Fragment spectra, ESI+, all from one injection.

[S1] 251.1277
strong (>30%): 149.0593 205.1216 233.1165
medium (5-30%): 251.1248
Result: Likely formula C14H18O4 ([M+H]+, ion C14H19O4+). Class: Organooxygen compounds. Estimated probability 1.00. Retention 4.0 min.
Peaks:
  149.0593 C9H9O2+
  205.1216 C13H17O2+
  233.1165 C14H17O3+
  251.1248 C14H19O4+ (precursor)
Candidates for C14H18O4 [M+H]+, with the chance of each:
  5-(4-ethoxyphenyl)-3-methyl-5-oxopentanoic acid, CCOc1ccc(C(=O)CC(C)CC(=O)O)cc1, p=0.22
  6-(4-ethoxyphenyl)-6-oxohexanoic acid, CCOc1ccc(C(=O)CCCCC(=O)O)cc1, p=0.17
  none of these, p=0.61

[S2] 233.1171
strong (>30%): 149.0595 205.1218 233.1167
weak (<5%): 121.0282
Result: Composition C14H17O3+; not identified further. Class: Organooxygen compounds. Estimated probability 1.00. Retention 4.0 min.
Peaks:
  121.0282 C7H5O2+
  149.0595 C9H9O2+
  205.1218 C13H17O2+
  233.1167 C14H17O3+ (precursor)

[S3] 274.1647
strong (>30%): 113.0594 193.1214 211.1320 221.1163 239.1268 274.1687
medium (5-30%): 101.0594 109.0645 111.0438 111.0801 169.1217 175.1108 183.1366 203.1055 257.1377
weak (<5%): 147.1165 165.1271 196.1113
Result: Composition C13H24NO5+; not identified further. Estimated probability 1.00. Retention 4.5 min.
Peaks:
  101.0594 C5H9O2+
  109.0645 C7H9O+
  111.0438 C6H7O2+
  111.0801 C7H11O+
  113.0594 C6H9O2+
  147.1165 C11H15+
  165.1271 C11H17O+
  169.1217 C10H17O2+
  175.1108 C12H15O+
  183.1366 C11H19O2+
  193.1214 C12H17O2+
  203.1055 C13H15O2+
  211.1320 C12H19O3+
  221.1163 C13H17O3+
  239.1268 C13H19O4+
  257.1377 C13H21O5+

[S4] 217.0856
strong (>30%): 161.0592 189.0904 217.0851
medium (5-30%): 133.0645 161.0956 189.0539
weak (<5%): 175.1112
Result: Composition C13H13O3+; not identified further. Estimated probability 1.00. Retention 5.8 min.
Peaks:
  133.0645 C9H9O+
  161.0592 C10H9O2+
  161.0956 C11H13O+
  189.0539 C11H9O3+
  189.0904 C12H13O2+
  217.0851 C13H13O3+ (precursor)

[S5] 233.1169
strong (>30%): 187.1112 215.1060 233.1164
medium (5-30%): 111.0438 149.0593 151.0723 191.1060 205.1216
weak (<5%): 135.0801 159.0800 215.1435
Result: Likely formula C14H16O3 ([M+H]+, ion C14H17O3+). Estimated probability 0.70. Retention 6.1 min.
Peaks:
  111.0438 C6H7O2+
  135.0801 C9H11O+
  149.0593 C9H9O2+
  159.0800 C11H11O+
  187.1112 C13H15O+
  191.1060 C12H15O2+
  205.1216 C13H17O2+
  215.1060 C14H15O2+
  233.1164 C14H17O3+ (precursor)

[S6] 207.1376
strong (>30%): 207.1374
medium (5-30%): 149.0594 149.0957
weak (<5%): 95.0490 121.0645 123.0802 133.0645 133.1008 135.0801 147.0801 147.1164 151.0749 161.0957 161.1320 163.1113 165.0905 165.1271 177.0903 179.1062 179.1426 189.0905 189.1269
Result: Composition C13H19O2+; not identified further. Estimated probability 1.00. Retention 6.2 min.
Peaks:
  95.0490 C6H7O+
  121.0645 C8H9O+
  123.0802 C8H11O+
  133.0645 C9H9O+
  133.1008 C10H13+
  135.0801 C9H11O+
  147.0801 C10H11O+
  147.1164 C11H15+
  149.0594 C9H9O2+
  149.0957 C10H13O+
  151.0749 C9H11O2+
  161.0957 C11H13O+
  161.1320 C12H17+
  163.1113 C11H15O+
  165.0905 C10H13O2+
  165.1271 C11H17O+
  177.0903 C11H13O2+
  179.1062 C11H15O2+
  179.1426 C12H19O+
  189.1269 C13H17O+
  207.1374 C13H19O2+ (precursor)

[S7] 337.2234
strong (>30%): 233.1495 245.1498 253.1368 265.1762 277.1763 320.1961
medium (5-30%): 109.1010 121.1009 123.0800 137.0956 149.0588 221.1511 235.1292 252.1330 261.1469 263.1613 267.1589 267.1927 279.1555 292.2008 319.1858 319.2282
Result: Level 4: C17H28N4O3 | [M+H]+. Retention 6.2 min.
Peaks:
  109.1010 C8H13+
  121.1009 C9H13+
  123.0800 C8H11O+
  137.0956 C9H13O+
  149.0588 C9H9O2+
  221.1511 C12H19N3O+•
  252.1330 C12H18N3O3+
  263.1613 C14H21N3O2+•
  265.1762 C14H23N3O2+•
  267.1589 C16H19N4+
  267.1927 C14H25N3O2+•
  277.1763 C15H23N3O2+•
  279.1555 C14H21N3O3+•
  292.2008 C16H26N3O2+
  320.1961 C17H26N3O3+

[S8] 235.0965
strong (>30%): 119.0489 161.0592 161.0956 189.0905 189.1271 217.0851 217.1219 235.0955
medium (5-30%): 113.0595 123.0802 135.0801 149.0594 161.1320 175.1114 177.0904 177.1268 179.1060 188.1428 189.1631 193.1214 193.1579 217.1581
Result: Likely formula C13H14O4 ([M+H]+, ion C13H15O4+). Estimated probability 0.95. Retention 6.3 min.
Peaks:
  113.0595 C6H9O2+
  119.0489 C8H7O+
  123.0802 C8H11O+
  135.0801 C9H11O+
  149.0594 C9H9O2+
  161.0592 C10H9O2+
  161.0956 C11H13O+
  177.0904 C11H13O2+
  179.1060 C11H15O2+
  189.0905 C12H13O2+
  217.0851 C13H13O3+
  235.0955 C13H15O4+ (precursor)

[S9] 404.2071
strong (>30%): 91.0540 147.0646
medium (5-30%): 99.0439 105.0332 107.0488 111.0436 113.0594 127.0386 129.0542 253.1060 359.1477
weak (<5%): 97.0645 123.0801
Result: Composition C22H30NO6+; not identified further. Estimated probability 0.94. Retention 6.4 min.
Peaks:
  91.0540 C7H7+
  97.0645 C6H9O+
  99.0439 C5H7O2+
  105.0332 C7H5O+
  107.0488 C7H7O+
  111.0436 C6H7O2+
  113.0594 C6H9O2+
  123.0801 C8H11O+
  127.0386 C6H7O3+
  129.0542 C6H9O3+
  147.0646 C6H11O4+
  253.1060 C13H17O5+
  359.1477 C20H23O6+

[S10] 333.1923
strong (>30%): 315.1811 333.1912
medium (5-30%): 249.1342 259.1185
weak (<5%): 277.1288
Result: Likely formula C17H24N4O3 ([M+H]+, ion C17H25N4O3+). Estimated probability 0.99. Retention 6.7 min.
Peaks:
  249.1342 C12H17N4O2+
  259.1185 C13H15N4O2+
  277.1288 C13H17N4O3+
  315.1811 C17H23N4O2+
  333.1912 C17H25N4O3+ (precursor)
Candidates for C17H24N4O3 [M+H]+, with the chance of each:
  CN(C)c1cc2c(cc1NC(=O)C(C)(C)C)n(C)c(=O)c(=O)n2C, p=0.13
  CC(C)c1cnc2c(c1NC(=O)C(C)(C)C)c(=O)n(C)c(=O)n2C, p=0.07
  CCCc1cnc2c(c1NC(=O)C(C)(C)C)c(=O)n(C)c(=O)n2C, p=0.05
  none of these, p=0.75

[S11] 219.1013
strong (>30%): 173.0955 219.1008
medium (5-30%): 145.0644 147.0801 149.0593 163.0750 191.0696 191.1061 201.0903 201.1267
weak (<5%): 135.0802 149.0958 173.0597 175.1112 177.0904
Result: Composition C13H15O3+; not identified further. Estimated probability 1.00. Retention 6.8 min.
Peaks:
  135.0802 C9H11O+
  145.0644 C10H9O+
  147.0801 C10H11O+
  149.0593 C9H9O2+
  149.0958 C10H13O+
  163.0750 C10H11O2+
  173.0597 C11H9O2+
  173.0955 C12H13O+
  175.1112 C12H15O+
  177.0904 C11H13O2+
  191.0696 C11H11O3+
  191.1061 C12H15O2+
  201.0903 C13H13O2+
  219.1008 C13H15O3+ (precursor)

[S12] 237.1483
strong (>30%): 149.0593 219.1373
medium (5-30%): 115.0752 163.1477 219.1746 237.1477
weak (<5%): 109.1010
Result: Composition C14H21O3+; not identified further. Class: Organooxygen compounds. Estimated probability 1.00. Retention 6.9 min.
Peaks:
  109.1010 C8H13+
  115.0752 C6H11O2+
  149.0593 C9H9O2+
  163.1477 C12H19+
  219.1373 C14H19O2+
  237.1477 C14H21O3+ (precursor)

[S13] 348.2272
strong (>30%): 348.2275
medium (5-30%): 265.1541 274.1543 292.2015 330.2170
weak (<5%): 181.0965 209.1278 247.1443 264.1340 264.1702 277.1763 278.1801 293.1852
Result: Formula only (level 4): C19H29N3O3, [M+H]+. Retention 7.0 min.
Peaks:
  181.0965 C9H13N2O2+
  209.1278 C11H17N2O2+
  247.1443 C14H19N2O2+
  264.1340 C13H18N3O3+
  264.1702 C14H22N3O2+
  265.1541 C14H21N2O3+
  274.1543 C15H20N3O2+
  292.2015 C16H26N3O2+
  293.1852 C16H25N2O3+
  330.2170 C19H28N3O2+
  348.2275 C19H30N3O3+ (precursor)

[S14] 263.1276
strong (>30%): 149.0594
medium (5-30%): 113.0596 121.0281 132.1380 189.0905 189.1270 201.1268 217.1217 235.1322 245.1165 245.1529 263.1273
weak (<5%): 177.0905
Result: Composition C15H19O4+; not identified further. Estimated probability 1.00. Retention 7.3 min.
Peaks:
  113.0596 C6H9O2+
  121.0281 C7H5O2+
  149.0594 C9H9O2+
  177.0905 C11H13O2+
  189.0905 C12H13O2+
  189.1270 C13H17O+
  201.1268 C14H17O+
  217.1217 C14H17O2+
  235.1322 C14H19O3+
  245.1165 C15H17O3+
  263.1273 C15H19O4+ (precursor)

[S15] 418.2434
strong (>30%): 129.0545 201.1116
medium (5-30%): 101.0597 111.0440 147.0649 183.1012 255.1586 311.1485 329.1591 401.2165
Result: Composition C20H36NO8+; not identified further. Estimated probability 1.00. Retention 7.7 min.
Peaks:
  101.0597 C5H9O2+
  111.0440 C6H7O2+
  129.0545 C6H9O3+
  147.0649 C6H11O4+
  183.1012 C10H15O3+
  201.1116 C10H17O4+
  255.1586 C14H23O4+
  329.1591 C16H25O7+
  401.2165 C20H33O8+

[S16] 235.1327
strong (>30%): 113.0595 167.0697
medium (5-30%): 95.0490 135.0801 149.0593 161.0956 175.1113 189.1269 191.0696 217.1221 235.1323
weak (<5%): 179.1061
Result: Composition C14H19O3+; not identified further. Estimated probability 0.99. Retention 7.7 min.
Peaks:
  95.0490 C6H7O+
  113.0595 C6H9O2+
  135.0801 C9H11O+
  149.0593 C9H9O2+
  161.0956 C11H13O+
  167.0697 C9H11O3+
  175.1113 C12H15O+
  179.1061 C11H15O2+
  189.1269 C13H17O+
  191.0696 C11H11O3+
  217.1221 C14H17O2+
  235.1323 C14H19O3+ (precursor)

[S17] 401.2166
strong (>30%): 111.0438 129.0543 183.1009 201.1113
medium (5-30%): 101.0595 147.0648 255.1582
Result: Composition C20H33O8+; not identified further. Estimated probability 1.00. Retention 7.7 min.
Peaks:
  101.0595 C5H9O2+
  111.0438 C6H7O2+
  129.0543 C6H9O3+
  147.0648 C6H11O4+
  183.1009 C10H15O3+
  201.1113 C10H17O4+
  255.1582 C14H23O4+

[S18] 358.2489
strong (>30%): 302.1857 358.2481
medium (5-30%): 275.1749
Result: Likely formula C21H31N3O2 ([M+H]+, ion C21H32N3O2+). Estimated probability 0.97. Retention 8.2 min.
Peaks:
  275.1749 C16H23N2O2+
  302.1857 C17H24N3O2+
  358.2481 C21H32N3O2+ (precursor)

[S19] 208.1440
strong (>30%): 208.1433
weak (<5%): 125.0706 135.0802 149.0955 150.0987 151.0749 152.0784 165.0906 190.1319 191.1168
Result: Likely formula C11H17N3O ([M+H]+, ion C11H18N3O+). Estimated probability 0.91. Retention 8.7 min.
Peaks:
  125.0706 C6H9N2O+
  135.0802 C9H11O+
  149.0955 C10H13O+
  191.1168 C11H15N2O+
  208.1433 C11H18N3O+ (precursor)

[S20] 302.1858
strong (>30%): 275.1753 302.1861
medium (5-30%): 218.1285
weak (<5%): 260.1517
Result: Likely formula C17H23N3O2 ([M+H]+, ion C17H24N3O2+). Estimated probability 0.95. Retention 9.0 min.
Peaks:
  218.1285 C12H16N3O+
  275.1753 C16H23N2O2+
  302.1861 C17H24N3O2+ (precursor)

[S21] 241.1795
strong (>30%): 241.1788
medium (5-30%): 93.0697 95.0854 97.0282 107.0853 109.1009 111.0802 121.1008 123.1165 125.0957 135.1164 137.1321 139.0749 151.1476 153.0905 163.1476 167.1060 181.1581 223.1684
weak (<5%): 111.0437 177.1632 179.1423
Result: Composition C14H25O3+; not identified further. Estimated probability 1.00. Retention 9.3 min.
Peaks:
  93.0697 C7H9+
  95.0854 C7H11+
  97.0282 C5H5O2+
  107.0853 C8H11+
  109.1009 C8H13+
  111.0437 C6H7O2+
  111.0802 C7H11O+
  121.1008 C9H13+
  123.1165 C9H15+
  125.0957 C8H13O+
  135.1164 C10H15+
  137.1321 C10H17+
  139.0749 C8H11O2+
  151.1476 C11H19+
  153.0905 C9H13O2+
  163.1476 C12H19+
  167.1060 C10H15O2+
  177.1632 C13H21+
  179.1423 C12H19O+
  181.1581 C12H21O+
  223.1684 C14H23O2+
  241.1788 C14H25O3+ (precursor)

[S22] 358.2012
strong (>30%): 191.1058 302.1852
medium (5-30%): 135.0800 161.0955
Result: Bisphenol A diglycidyl ether, CC(C)(c1ccc(OCC2CO2)cc1)c1ccc(OCC2CO2)cc1 or a close isomer (C21H24O4, [M+NH4]+). Class: Benzene and substituted derivatives. Estimated probability 0.97. Retention 9.8 min.
Peaks:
  135.0800 C9H11O+
  161.0955 C11H13O+
  191.1058 C12H15O2+
  302.1852 C19H26O3+•
Candidates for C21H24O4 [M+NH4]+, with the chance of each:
  Bisphenol A diglycidyl ether, CC(C)(c1ccc(OCC2CO2)cc1)c1ccc(OCC2CO2)cc1, p=0.43
  CC(C)(c1ccc(OCC2CO2)cc1)c1ccc(OC2COC2)cc1, p=0.03
  none of these, p=0.54

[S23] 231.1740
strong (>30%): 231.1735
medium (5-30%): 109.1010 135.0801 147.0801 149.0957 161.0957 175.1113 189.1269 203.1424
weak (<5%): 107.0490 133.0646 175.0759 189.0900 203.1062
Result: Composition C16H23O+; not identified further. Estimated probability 0.99. Retention 10.4 min.
Peaks:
  107.0490 C7H7O+
  109.1010 C8H13+
  133.0646 C9H9O+
  135.0801 C9H11O+
  147.0801 C10H11O+
  149.0957 C10H13O+
  161.0957 C11H13O+
  175.1113 C12H15O+
  189.1269 C13H17O+
  203.1424 C14H19O+
  231.1735 C16H23O+ (precursor)

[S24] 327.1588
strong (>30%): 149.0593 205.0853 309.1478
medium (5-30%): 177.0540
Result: Composition C20H23O4+; not identified further. Estimated probability 1.00. Retention 10.4 min.
Peaks:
  149.0593 C9H9O2+
  177.0540 C10H9O3+
  205.0853 C12H13O3+
  309.1478 C20H21O3+

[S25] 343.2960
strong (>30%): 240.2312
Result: Composition C19H39N2O3+; not identified further. Estimated probability 0.92. Retention 10.6 min.
Peaks:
  240.2312 C15H30NO+

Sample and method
Source: Homo sapiens
Acquired on: LTQ Orbitrap Velos
Study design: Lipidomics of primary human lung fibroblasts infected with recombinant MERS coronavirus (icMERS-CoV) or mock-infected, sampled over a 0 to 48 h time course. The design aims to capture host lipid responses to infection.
Time: 0 h
Method: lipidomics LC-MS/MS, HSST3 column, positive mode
Treatment: mock infection (control)
Material: primary lung fibroblasts
Study: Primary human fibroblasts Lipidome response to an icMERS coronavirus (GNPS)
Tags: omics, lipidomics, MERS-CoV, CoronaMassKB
